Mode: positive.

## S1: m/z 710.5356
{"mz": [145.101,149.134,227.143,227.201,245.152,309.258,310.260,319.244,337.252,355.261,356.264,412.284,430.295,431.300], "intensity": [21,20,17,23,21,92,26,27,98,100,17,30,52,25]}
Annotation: Ion C44H72NO6+, likely [M+H]+ of C44H71NO6; structure open. Likely class: Steroids and steroid derivatives. (p = 0.95). RT 9.6 min.
Candidates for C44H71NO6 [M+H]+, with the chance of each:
CCCCCC=CCC=CCCCCCCCC(=O)OC1CCC2(C)C(CCC3C2CC(=O)C2(C)C(C(C)CCC(=O)NCC(=O)O)CCC32)C1 (in silico) 0.21
something else 0.79
Peak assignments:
430.295 = C26H40NO4+
412.284 = C26H38NO3+
355.261 = C24H35O2+
337.252 = C24H33O+
245.152 = C16H21O2+
227.143 = C16H19O+
145.101 = C11H13+

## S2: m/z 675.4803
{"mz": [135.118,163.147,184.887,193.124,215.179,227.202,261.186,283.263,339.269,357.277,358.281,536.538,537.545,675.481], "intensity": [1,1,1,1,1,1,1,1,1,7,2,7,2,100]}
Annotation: Unknown. RT 9.6 min.

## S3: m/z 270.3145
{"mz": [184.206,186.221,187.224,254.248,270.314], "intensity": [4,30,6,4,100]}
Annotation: The ion is C18H40N+. Likely class: Organonitrogen compounds. (p = 0.99). RT 10.2 min.
Peak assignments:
270.314 = C18H40N+ (precursor)
186.221 = C12H28N+ (C6H12 lost)
184.206 = C12H26N+ (C6H14 lost)

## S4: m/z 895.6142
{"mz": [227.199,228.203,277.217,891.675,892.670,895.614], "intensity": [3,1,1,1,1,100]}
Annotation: Unassigned. RT 9.4 min.

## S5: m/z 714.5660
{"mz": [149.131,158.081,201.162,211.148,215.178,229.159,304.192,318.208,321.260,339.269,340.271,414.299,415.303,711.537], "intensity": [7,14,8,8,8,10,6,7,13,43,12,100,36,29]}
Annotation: Ion C44H76NO6+, likely [M+H]+ of C44H75NO6; structure open. Likely class: Steroids and steroid derivatives. (p = 0.93). RT 10.2 min.
Candidates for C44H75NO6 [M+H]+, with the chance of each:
CCCCCCCCC=CCCCCCCCC(=O)OC1CCC2(C)C(CCC3C2CC(O)C2(C)C(C(C)CCC(=O)NCC(=O)O)CCC32)C1 (in silico) 0.14
something else 0.86
Peak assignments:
414.299 = C26H40NO3+
229.159 = C16H21O+
215.178 = C16H23+
211.148 = C16H19+
201.162 = C15H21+
158.081 = C7H12NO3+

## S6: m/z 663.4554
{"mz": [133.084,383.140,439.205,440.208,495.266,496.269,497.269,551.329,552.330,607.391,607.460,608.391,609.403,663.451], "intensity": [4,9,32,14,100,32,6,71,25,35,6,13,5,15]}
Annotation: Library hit: Tris(2,4-di-tert-butylphenyl)phosphate; C42H63O4P; [M+H]+; c1(C(C)(C)C)cc(C(C)(C)C)ccc1OP(=O)(Oc1ccc(C(C)(C)C)cc1C(C)(C)C)Oc1ccc(C(C)(C)C)cc1C(C)(C)C. Class: Organic acids and derivatives > Organic phosphoric acids and derivatives. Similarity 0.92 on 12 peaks. RT 10.9 min.
Peak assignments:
663.451 = C42H64O4P+ (precursor)
609.403 = C38H58O4P+ (C4H6 lost)
607.391 = C38H56O4P+ (C4H8 lost)
551.329 = C34H48O4P+ (C8H16 lost)
495.266 = C30H40O4P+ (C12H24 lost)
383.140 = C22H24O4P+

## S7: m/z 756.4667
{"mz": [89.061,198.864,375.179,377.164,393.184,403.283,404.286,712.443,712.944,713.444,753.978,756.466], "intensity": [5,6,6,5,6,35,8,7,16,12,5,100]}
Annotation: No annotation. RT 8.0 min.

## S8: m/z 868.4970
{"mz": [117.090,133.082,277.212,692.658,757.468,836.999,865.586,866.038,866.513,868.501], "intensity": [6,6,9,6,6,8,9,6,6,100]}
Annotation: Unknown. RT 8.7 min.

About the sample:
Sample origin: Homo sapiens
MS platform: maXis
Preparation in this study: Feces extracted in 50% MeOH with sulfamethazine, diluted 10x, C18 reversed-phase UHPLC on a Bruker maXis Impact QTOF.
Extract: 50% methanol
Clinical group: HIV infection with opioid and methamphetamine addiction
Treatment: with buffer
Method: C18 RP-UHPLC, Bruker maXis Impact
Material: feces
Study: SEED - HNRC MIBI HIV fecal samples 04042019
Tags: CMI, SEED, HIV, fecal, Human
